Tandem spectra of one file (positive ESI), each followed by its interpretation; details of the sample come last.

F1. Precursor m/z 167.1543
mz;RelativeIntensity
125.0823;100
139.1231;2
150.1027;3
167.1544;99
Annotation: Unassigned. Elutes at 11.6 min.

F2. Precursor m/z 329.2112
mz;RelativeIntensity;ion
79.0544;45;C6H7+
81.0701;100;C6H9+
83.0857;42;C6H11+
91.0542;63;C7H7+
93.0699;69;C7H9+
95.0856;96;C7H11+
96.0889;24;
97.0648;28;C6H9O+
97.1013;26;C7H13+
99.0805;30;C6H11O+
105.0699;63;C8H9+
107.0855;51;C8H11+
109.1012;59;C8H13+
113.0598;36;C6H9O2+
117.0699;57;C9H9+
119.0856;56;C9H11+
121.1012;46;C9H13+
123.1168;32;C9H15+
129.0698;30;C10H9+
131.0856;61;C10H11+
133.1013;50;C10H13+
135.0804;25;C9H11O+
135.1169;28;C10H15+
143.0856;51;C11H11+
145.1012;100;C11H13+
147.1170;34;C11H15+
149.0961;24;C10H13O+
157.1014;34;C12H13+
159.1168;36;C12H15+
169.1011;27;C13H13+
187.1119;25;C13H15O+
246.2300;51;
264.2405;66;
281.2672;48;
311.2004;33;C21H27O2+ (H2O lost)
329.2104;69;C21H29O3+ precursor
Annotation: The ion is C21H29O3+. (p = 0.99). Elutes at 10.5 min.

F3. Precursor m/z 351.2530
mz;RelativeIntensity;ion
81.0701;22;C6H9+
83.0857;13;C6H11+
85.1014;15;C6H13+
89.0598;37;
90.0629;9;
91.0543;10;C7H7+
93.0700;23;C7H9+
95.0855;24;C7H11+
97.0652;9;C6H9O+
98.9841;8;
105.0699;18;C8H9+
107.0856;26;C8H11+
109.0648;12;C7H9O+
109.1013;18;C8H13+
119.0855;20;C9H11+
121.1012;30;C9H13+
123.0803;14;C8H11O+
123.1166;9;C9H15+
131.0856;10;C10H11+
133.1014;17;C10H13+
135.0805;10;C9H11O+
135.1166;11;C10H15+
137.0965;9;C9H13O+
145.1015;10;C11H13+
147.1169;13;C11H15+
149.0234;30;C8H5O3+
149.0963;25;C10H13O+
151.1119;18;C10H15O+
153.1274;10;C10H17O+
157.1015;10;C12H13+
163.1120;14;C11H15O+
165.0914;9;C10H13O2+
171.1171;11;C13H15+
177.1279;10;C12H17O+
181.1228;16;C11H17O2+
319.2271;100;C20H31O3+ (CH4O lost)
Annotation: C21H35O4+; most likely C21H34O4 as [M+H]+. No structure assigned. (p = 0.72). Elutes at 10.7 min.

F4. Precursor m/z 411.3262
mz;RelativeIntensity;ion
81.0701;12;C6H9+
83.0857;6;C6H11+
93.0697;3;
95.0855;13;C7H11+
97.1011;6;C7H13+
105.0697;3;
107.0855;5;C8H11+
109.1011;8;C8H13+
119.0854;5;C9H11+
121.1015;5;C9H13+
123.1169;10;C9H15+
130.0653;9;
133.1016;4;
135.0812;3;
135.1168;3;
145.1014;6;C11H13+
147.0811;4;C10H11O+
147.1173;3;
149.1325;3;
171.0803;3;
173.0963;73;C12H13O+
175.1122;30;C12H15O+
187.1120;6;C13H15O+
191.1068;100;C12H15O2+
201.1277;8;C14H17O+
213.1275;9;C15H17O+
215.1435;8;C15H19O+
225.1278;4;
227.1433;10;C16H19O+
229.1599;7;
241.1589;6;C17H21O+
267.1745;3;
295.2044;3;
309.2201;4;
393.3158;61;C28H41O+ (H2O lost)
411.3263;45;C28H43O2+ precursor
Annotation: The ion is C28H43O2+. Class: Steroids and steroid derivatives. (p = 1.00). Elutes at 11.5 min.

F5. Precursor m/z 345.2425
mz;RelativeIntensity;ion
79.0544;55;C6H7+
81.0701;67;C6H9+
83.0856;32;C6H11+
91.0544;66;C7H7+
93.0700;71;C7H9+
95.0491;26;C6H7O+
95.0856;63;C7H11+
97.0648;27;C6H9O+
99.0805;97;C6H11O+
105.0700;67;C8H9+
107.0492;30;C7H7O+
107.0856;48;C8H11+
109.0649;31;C7H9O+
109.1012;44;C8H13+
117.0699;100;C9H9+
119.0856;54;C9H11+
121.0649;27;C8H9O+
121.1012;38;C9H13+
129.0699;60;C10H9+
131.0856;69;C10H11+
133.1011;36;C10H13+
143.0858;42;C11H11+
145.1012;46;C11H13+
147.1170;32;C11H15+
149.0964;32;C10H13O+
151.1118;54;C10H15O+
157.1015;35;C12H13+
159.1170;30;C12H15+
163.0755;29;C10H11O2+
169.1013;32;C13H13+
171.1171;29;C13H15+
177.1275;33;C12H17O+
215.1431;37;C15H19O+
313.1801;41;
327.2320;48;C22H31O2+ (H2O lost)
345.2430;45;C22H33O3+ precursor
Annotation: The ion is C22H33O3+. (p = 1.00). Elutes at 10.7 min.

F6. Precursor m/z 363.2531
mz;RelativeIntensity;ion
79.0544;18;C6H7+
81.0700;37;C6H9+
83.0857;14;C6H11+
91.0544;13;C7H7+
93.0699;26;C7H9+
95.0856;34;C7H11+
105.0699;19;C8H9+
107.0856;29;C8H11+
109.0648;16;C7H9O+
109.1012;19;C8H13+
119.0856;17;C9H11+
121.1011;24;C9H13+
123.0803;12;C8H11O+
131.0855;16;C10H11+
133.1011;17;C10H13+
135.0804;16;C9H11O+
135.1167;20;C10H15+
137.0600;12;C8H9O2+
137.0961;15;C9H13O+
145.1012;14;C11H13+
147.1168;13;C11H15+
149.0961;44;C10H13O+
157.1010;10;C12H13+
159.1168;12;C12H15+
163.0754;49;C10H11O2+
163.1483;12;C12H19+
173.1327;12;C13H17+
175.1118;39;C12H15O+
177.1275;12;C12H17O+
191.1067;25;C12H15O2+
245.1744;10;C13H25O4+
261.1852;12;C17H25O2+
289.2164;52;C19H29O2+ (C3H6O2 lost)
317.2471;16;C21H33O2+ (CH2O2 lost)
345.2429;100;C22H33O3+ (H2O lost)
363.2575;17;C22H35O4+ precursor
Annotation: C22H35O4+; most likely C22H34O4 as [M+H]+. No structure assigned. (p = 0.77). Elutes at 10.3 min.

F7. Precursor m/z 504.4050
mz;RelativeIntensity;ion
81.0701;2;
121.1011;5;C9H13+
125.0598;12;C7H9O2+
145.1017;4;
163.1118;100;C11H15O+
167.0704;28;C9H11O3+
205.1223;8;C13H17O2+
223.1331;47;C13H19O3+
Annotation: The ion is C31H54NO4+. (p = 0.97). Elutes at 11.5 min.

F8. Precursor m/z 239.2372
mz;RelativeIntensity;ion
79.0542;3;
81.0701;54;C6H9+
83.0857;35;C6H11+
85.0651;4;C5H9O+
85.1013;42;C6H13+
89.0598;10;
93.0700;4;C7H9+
95.0856;100;C7H11+
97.0650;2;
97.1012;15;C7H13+
99.0803;3;
105.0700;3;
107.0857;5;C8H11+
109.0651;4;
109.1013;36;C8H13+
121.1013;2;
123.0803;2;
123.1170;14;C9H15+
133.0855;3;
133.1009;6;
137.0601;3;
137.0965;3;
137.1328;3;
147.1170;3;
151.0389;2;
151.1118;3;
161.0826;3;
161.0964;3;
171.0664;4;
175.1120;4;
179.1065;5;
198.0776;7;
199.0852;5;
212.0936;4;
221.1176;5;
221.1537;3;
Annotation: The ion is C16H31O+. Class: Fatty Acyls. (p = 1.00). Elutes at 11.6 min.

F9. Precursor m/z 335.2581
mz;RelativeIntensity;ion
81.0701;4;C6H9+
93.0700;3;C7H9+
95.0856;4;C7H11+
107.0856;6;C8H11+
109.1013;7;C8H13+
119.0857;4;C9H11+
121.1014;4;C9H13+
123.1170;2;C9H15+
133.1013;6;C10H13+
135.1170;9;C10H15+
137.0965;3;C9H13O+
145.1013;2;C11H13+
147.1170;6;C11H15+
149.0964;4;
149.1328;2;C11H17+
151.1119;4;C10H15O+
161.1328;3;C12H17+
163.1119;9;
173.1325;2;C13H17+
175.1482;3;C13H19+
191.1433;3;
257.2266;3;C19H29+ (C2H6O3 lost)
275.2373;26;C19H31O+ (C2H4O2 lost)
285.2213;2;C20H29O+ (CH6O2 lost)
303.2322;100;C20H31O2+ (CH4O lost)
Annotation: Level 3: related to the [M+H]+ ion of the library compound, C=C1CCC2C(C)(C)CCCC2(C)C1CCC(=CC(=O)OC)COC(C)=O, with -C2H2O (-42.0106 Da). Formula C21H34O3, [M+H]+. The link is tentative. Elutes at 11.1 min.

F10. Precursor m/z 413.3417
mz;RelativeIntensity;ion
81.0700;2;
83.0858;3;
95.0855;5;C7H11+
97.1011;3;
109.1013;3;
111.1170;2;
123.1170;3;
145.1017;4;C11H13+
147.0805;2;
173.0963;63;C12H13O+
175.1119;30;C12H15O+
187.1113;6;C13H15O+
189.0916;2;
189.1274;2;
191.1067;100;C12H15O2+
201.1274;7;C14H17O+
213.1275;9;C15H17O+
215.1435;8;C15H19O+
227.1429;7;C16H19O+
229.1591;6;C16H21O+
231.1388;3;
241.1585;6;C17H21O+
255.1754;3;
395.3314;54;C28H43O+ (H2O lost)
413.3419;51;C28H45O2+ precursor
Annotation: C28H45O2+; most likely C28H44O2 as [M+H]+. No structure assigned. Class: Steroids and steroid derivatives. (p = 0.96). Elutes at 12.1 min.
Possible structures for C28H44O2 [M+H]+ (probability): CC(C)C(C)CCC(C)C1CCC2C3=C(CCC21C)C1(C)CCC(O)CC1=CC3=O (in silico): 0.20; none of these: 0.80

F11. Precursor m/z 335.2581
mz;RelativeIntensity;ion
79.0544;3;
81.0701;6;C6H9+
83.0857;4;
85.1013;5;C6H13+
89.0598;32;
93.0699;6;C7H9+
95.0855;6;C7H11+
105.0699;4;
107.0855;7;C8H11+
109.1012;5;C8H13+
119.0855;6;C9H11+
121.1011;7;C9H13+
123.0804;3;
133.0860;15;
133.1013;8;C10H13+
135.0805;5;C9H11O+
135.1168;10;C10H15+
145.1012;4;
147.1169;10;C11H15+
149.0962;7;C10H13O+
149.1324;3;
151.1119;11;C10H15O+
159.1170;3;
161.1326;5;C12H17+
163.1118;13;C11H15O+
175.1482;6;C13H19+
191.1430;3;
195.1227;14;
219.1381;4;C14H19O2+
233.1537;3;
261.1850;3;
275.2370;17;C19H31O+ (C2H4O2 lost)
289.2159;4;
303.2319;100;C20H31O2+ (CH4O lost)
317.2104;8;
335.2587;8;C21H35O3+ precursor
Annotation: The ion is C21H35O3+. (p = 1.00). Elutes at 10.4 min.

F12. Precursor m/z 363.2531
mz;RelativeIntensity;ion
79.0545;7;C6H7+
81.0701;17;C6H9+
83.0857;10;C6H11+
85.1012;14;C6H13+
89.0598;32;
91.0544;5;C7H7+
93.0702;11;C7H9+
95.0855;13;C7H11+
97.0649;7;C6H9O+
107.0855;14;C8H11+
109.0650;10;C7H9O+
109.1015;10;C8H13+
119.0857;8;C9H11+
121.1013;11;C9H13+
131.0855;6;C10H11+
133.0858;6;
133.1013;7;C10H13+
135.0804;7;C9H11O+
135.1165;15;C10H15+
145.1013;8;C11H13+
147.1169;7;C11H15+
149.0962;18;C10H13O+
163.0755;30;C10H11O2+
163.1116;6;C11H15O+
173.1329;7;C13H17+
175.1118;21;C12H15O+
177.1278;6;C12H17O+
191.1068;25;C12H15O2+
217.1438;6;C11H21O4+
245.1751;5;C13H25O4+
261.1856;18;C17H25O2+
289.2165;100;C19H29O2+ (C3H6O2 lost)
317.2481;13;C21H33O2+ (CH2O2 lost)
345.2432;77;C22H33O3+ (H2O lost)
345.2839;5;
363.2502;9;C22H35O4+ precursor
Annotation: The ion is C22H35O4+. (p = 0.99). Elutes at 11.1 min.

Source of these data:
Source given for the study: environmental samples
Mass spectrometer: Q Exactive
Preparation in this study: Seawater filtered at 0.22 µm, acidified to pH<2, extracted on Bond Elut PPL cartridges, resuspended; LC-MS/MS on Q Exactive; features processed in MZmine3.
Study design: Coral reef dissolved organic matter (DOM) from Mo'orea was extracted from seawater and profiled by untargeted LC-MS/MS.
Material: seawater DOM (PPL extract)
Setting: coral reef, Mo'orea
Method: Q Exactive LC-MS/MS, PPL extract
Study: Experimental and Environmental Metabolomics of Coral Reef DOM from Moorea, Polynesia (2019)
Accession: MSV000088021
